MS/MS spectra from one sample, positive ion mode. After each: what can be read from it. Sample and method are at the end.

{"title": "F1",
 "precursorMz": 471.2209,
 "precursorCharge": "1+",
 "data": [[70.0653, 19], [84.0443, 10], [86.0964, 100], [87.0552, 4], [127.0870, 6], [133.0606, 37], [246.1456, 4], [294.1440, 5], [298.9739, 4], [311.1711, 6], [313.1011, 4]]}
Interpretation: C19H31N6O8+; most likely C19H30N6O8 as [M+H]+. No structure assigned. Class: Polypeptides. Confidence 0.97. Observed at 0.8 min.
Structure candidates for C19H30N6O8 [M+H]+, most likely first: CC(C)CC(NC(=O)C(CC(N)=O)NC(=O)C1CCC(=O)N1)C(=O)NC(CC(N)=O)C(=O)O (in silico), p=0.20; not listed, p=0.80
Peak assignments: 70.0653 = C4H8N+; 84.0443 = C4H6NO+; 86.0964 = C5H12N+; 87.0552 = C3H7N2O+; 127.0870 = C6H11N2O+; 133.0606 = C4H9N2O3+; 246.1456 = C10H20N3O4+; 294.1440 = C14H20N3O4+ (C5H11N3O4 lost)

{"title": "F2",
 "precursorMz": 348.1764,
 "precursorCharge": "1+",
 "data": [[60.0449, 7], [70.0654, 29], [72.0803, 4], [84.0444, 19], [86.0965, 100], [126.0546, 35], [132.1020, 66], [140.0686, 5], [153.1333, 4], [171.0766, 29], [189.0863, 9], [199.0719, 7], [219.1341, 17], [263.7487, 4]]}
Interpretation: C14H26N3O7+; most likely C14H25N3O7 as [M+H]+. No structure assigned. Confidence 0.97. Observed at 0.8 min.
Structure candidates for C14H25N3O7 [M+H]+, most likely first: Glu-Ser-Leu, CC(C)CC(NC(=O)C(CO)NC(=O)C(N)CCC(=O)O)C(=O)O, p=0.10; Glu-Ser-Ile, CCC(C)C(NC(=O)C(CO)NC(=O)C(N)CCC(=O)O)C(=O)O, p=0.04; not listed, p=0.86
Peak assignments: 60.0449 = C2H6NO+; 70.0654 = C4H8N+; 72.0803 = C4H10N+; 84.0444 = C4H6NO+; 86.0965 = C5H12N+; 126.0546 = C6H8NO2+; 132.1020 = C6H14NO2+; 171.0766 = C7H11N2O3+ (C7H15NO4 lost); 189.0863 = C7H13N2O4+ (C7H13NO3 lost); 199.0719 = C8H11N2O4+ (C6H15NO3 lost); 219.1341 = C9H19N2O4+ (C5H7NO3 lost)

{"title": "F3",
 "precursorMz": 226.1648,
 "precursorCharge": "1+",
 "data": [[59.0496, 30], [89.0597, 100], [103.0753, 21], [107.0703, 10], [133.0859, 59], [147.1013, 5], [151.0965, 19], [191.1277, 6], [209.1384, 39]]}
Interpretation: C9H24NO5+; most likely C9H20O5 as [M+NH4]+. No structure assigned. Class: Organooxygen compounds. Confidence 1.00. Observed at 0.8 min.
Structure candidates for C9H20O5 [M+NH4]+, most likely first: COCCOCCOCCOCCO, p=0.45; 3-[2-[2-(2-hydroxyethoxy)ethoxy]ethoxy]propan-1-ol, OCCCOCCOCCOCCO (in silico), p=0.05; 1-[2-[2-(2-hydroxyethoxy)ethoxy]ethoxy]propan-2-ol, CC(O)COCCOCCOCCO (in silico), p=0.03; not listed, p=0.47
Peak assignments: 59.0496 = C3H7O+ (C6H17NO4 lost); 89.0597 = C4H9O2+ (C5H15NO3 lost); 103.0753 = C5H11O2+ (C4H13NO3 lost); 107.0703 = C4H11O3+ (C5H13NO2 lost); 133.0859 = C6H13O3+ (C3H11NO2 lost); 147.1013 = C7H15O3+ (C2H9NO2 lost); 151.0965 = C6H15O4+ (C3H9NO lost); 191.1277 = C9H19O4+ (H2O + NH3 lost); 209.1384 = C9H21O5+ (NH3 lost)

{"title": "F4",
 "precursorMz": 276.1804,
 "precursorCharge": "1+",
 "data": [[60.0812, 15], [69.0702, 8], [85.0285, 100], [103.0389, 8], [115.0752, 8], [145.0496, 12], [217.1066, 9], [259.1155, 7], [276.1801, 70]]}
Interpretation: CAR 6:0;O, C13H25NO5, [M+H]+; acylcarnitine by its class-specific fragments. Only the carbons, unsaturation and extra oxygens of the chain are known. Observed at 0.9 min.
Peak assignments: 60.0812 = C3H10N+; 69.0702 = C5H9+; 85.0285 = C4H5O2+ (C9H21NO3 lost); 103.0389 = C4H7O3+ (C9H19NO2 lost); 115.0752 = C6H11O2+ (C7H15NO3 lost); 145.0496 = C6H9O4+ (C7H17NO lost); 217.1066 = C10H17O5+ (C3H9N lost); 276.1801 = C13H26NO5+ (precursor)

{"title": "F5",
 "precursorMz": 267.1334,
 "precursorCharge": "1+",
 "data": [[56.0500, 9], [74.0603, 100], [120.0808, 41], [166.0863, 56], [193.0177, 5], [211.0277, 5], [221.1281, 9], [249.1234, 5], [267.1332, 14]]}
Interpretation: [M+H]+ of H-Thr-Phe-OH (C13H18N2O4); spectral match. CC(O)C(N)C(=O)NC(Cc1ccccc1)C(=O)O. Observed at 0.9 min.
Peak assignments: 56.0500 = C3H6N+; 74.0603 = C3H8NO+ (C10H11NO3 lost); 120.0808 = C8H10N+ phenylalanine immonium; 166.0863 = C9H12NO2+ from *NC(Cc1ccccc1)C(=O)O; 221.1281 = C12H17N2O2+ (CH2O2 lost); 249.1234 = C13H17N2O3+ (H2O lost); 267.1332 = C13H19N2O4+ (precursor)

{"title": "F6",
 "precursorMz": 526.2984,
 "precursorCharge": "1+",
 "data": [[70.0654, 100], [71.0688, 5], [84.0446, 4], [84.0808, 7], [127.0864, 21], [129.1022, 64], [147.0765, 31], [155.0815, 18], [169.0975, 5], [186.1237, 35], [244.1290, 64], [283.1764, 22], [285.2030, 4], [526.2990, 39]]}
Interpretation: Ion formula C23H40N7O7+; adduct and structure open. Confidence 1.00. Observed at 1.0 min.
Peak assignments: 70.0654 = C4H8N+; 84.0446 = C4H6NO+; 84.0808 = C5H10N+; 127.0864 = C6H11N2O+; 129.1022 = C6H13N2O+; 147.0765 = C5H11N2O3+; 155.0815 = C7H11N2O2+; 169.0975 = C8H13N2O2+; 186.1237 = C8H16N3O2+; 244.1290 = C10H18N3O4+; 285.2030 = C12H25N6O2+; 526.2990 = C23H40N7O7+ (precursor)

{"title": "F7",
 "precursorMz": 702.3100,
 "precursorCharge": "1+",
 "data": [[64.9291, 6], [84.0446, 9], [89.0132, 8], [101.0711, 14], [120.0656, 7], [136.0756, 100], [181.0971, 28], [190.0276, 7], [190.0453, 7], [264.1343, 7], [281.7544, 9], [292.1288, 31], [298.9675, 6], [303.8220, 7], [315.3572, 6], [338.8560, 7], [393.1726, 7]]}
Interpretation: C32H44N7O11+; most likely C32H43N7O11 as [M+H]+. No structure assigned. Confidence 0.94. Observed at 1.1 min.
Structure candidates for C32H43N7O11 [M+H]+, most likely first: CC(O)C(NC(=O)C(Cc1ccc(O)cc1)NC(=O)C(CCC(N)=O)NC(=O)C(CCC(N)=O)NC(=O)C(N)Cc1ccc(O)cc1)C(=O)O (in silico), p=0.22; not listed, p=0.78
Peak assignments: 84.0446 = C4H6NO+; 101.0711 = C4H9N2O+; 120.0656 = C4H10NO3+; 136.0756 = C8H10NO+; 181.0971 = C9H13N2O2+; 190.0453 = C5H8N3O5+; 264.1343 = C13H18N3O3+; 292.1288 = C14H18N3O4+; 393.1726 = C13H25N6O8+

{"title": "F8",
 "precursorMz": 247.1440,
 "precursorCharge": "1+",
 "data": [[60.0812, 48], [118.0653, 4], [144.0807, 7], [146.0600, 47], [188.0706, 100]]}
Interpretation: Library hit: Hypaphorine; C14H18N2O2; [M+H]+; c1ccc2[nH]cc(CC(C(=O)[O-])[N+](C)(C)C)c2c1. Observed at 1.2 min.
Peak assignments: 60.0812 = C3H10N+ protonated trimethylamine; 118.0653 = C8H8N+ from *c1c[nH]c2ccccc12; 144.0807 = C10H10N+ (C4H9NO2 lost); 146.0600 = C9H8NO+ (C5H11NO lost); 188.0706 = C11H10NO2+ (C3H9N lost)

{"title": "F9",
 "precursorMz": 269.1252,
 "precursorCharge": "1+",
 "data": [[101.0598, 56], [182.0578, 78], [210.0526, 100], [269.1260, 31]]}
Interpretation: Ion formula C14H18N2NaO2+; adduct and structure open. Another ion of the same compound would help confirm this. Confidence 0.98. Observed at 1.2 min.
Peak assignments: 101.0598 = C5H9O2+ (C9H9N2Na lost); 182.0578 = C10H9NNaO+ (C4H9NO lost); 210.0526 = C11H9NNaO2+ (C3H9N lost); 269.1260 = C14H18N2NaO2+ (precursor)

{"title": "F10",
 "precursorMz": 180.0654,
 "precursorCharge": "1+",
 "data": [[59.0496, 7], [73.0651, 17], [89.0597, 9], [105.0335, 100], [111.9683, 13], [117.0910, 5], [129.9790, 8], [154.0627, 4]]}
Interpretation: Ion formula C9H10NO3+; adduct and structure open. Confidence 1.00. Observed at 1.3 min.
Peak assignments: 59.0496 = C3H7O+ (C6H3NO2 lost); 105.0335 = C7H5O+ (C2H5NO2 lost)

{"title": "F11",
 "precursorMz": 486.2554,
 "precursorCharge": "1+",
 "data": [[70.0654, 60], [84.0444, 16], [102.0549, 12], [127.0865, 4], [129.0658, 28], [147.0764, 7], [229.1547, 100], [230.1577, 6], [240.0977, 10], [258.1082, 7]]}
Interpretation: Ion formula C21H36N5O8+; adduct and structure open. Confidence 1.00. Observed at 1.3 min.
Peak assignments: 70.0654 = C4H8N+; 84.0444 = C4H6NO+; 102.0549 = C4H8NO2+; 127.0865 = C6H11N2O+; 129.0658 = C5H9N2O2+; 147.0764 = C5H11N2O3+; 229.1547 = C11H21N2O3+; 240.0977 = C10H14N3O4+; 258.1082 = C10H16N3O5+

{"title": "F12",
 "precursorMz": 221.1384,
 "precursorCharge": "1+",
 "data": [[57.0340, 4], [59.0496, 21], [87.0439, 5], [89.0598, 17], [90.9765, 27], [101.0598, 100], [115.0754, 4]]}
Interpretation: C10H21O5+; most likely C10H20O5 as [M+H]+. No structure assigned. Confidence 0.98. Observed at 1.4 min.
Structure candidates for C10H20O5 [M+H]+, most likely first: 2-[2-(2-methoxyethoxy)ethoxy]ethyl propanoate, CCC(=O)OCCOCCOCCOC, p=0.07; 1-[2-[2-(2-methoxyethoxy)ethoxy]ethoxy]propan-2-one, COCCOCCOCCOCC(C)=O (in silico), p=0.05; not listed, p=0.88
Peak assignments: 57.0340 = C3H5O+ (C7H16O4 lost); 59.0496 = C3H7O+ (C7H14O4 lost); 87.0439 = C4H7O2+ (C6H14O3 lost); 89.0598 = C4H9O2+ (C6H12O3 lost); 101.0598 = C5H9O2+ (C5H12O3 lost); 115.0754 = C6H11O2+ (C4H10O3 lost)

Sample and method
Organism: Homo sapiens
Acquired on: Q Exactive
Study design: Human samples (likely saliva cortisol series) collected at several times of day and profiled by untargeted LC-MS as part of a SEED project. The design supports comparing collection time points within the same subject.
Preparation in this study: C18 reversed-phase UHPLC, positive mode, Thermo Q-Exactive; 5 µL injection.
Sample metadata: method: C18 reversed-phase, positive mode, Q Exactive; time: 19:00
Study: SEED - - part 1 Jan 2018
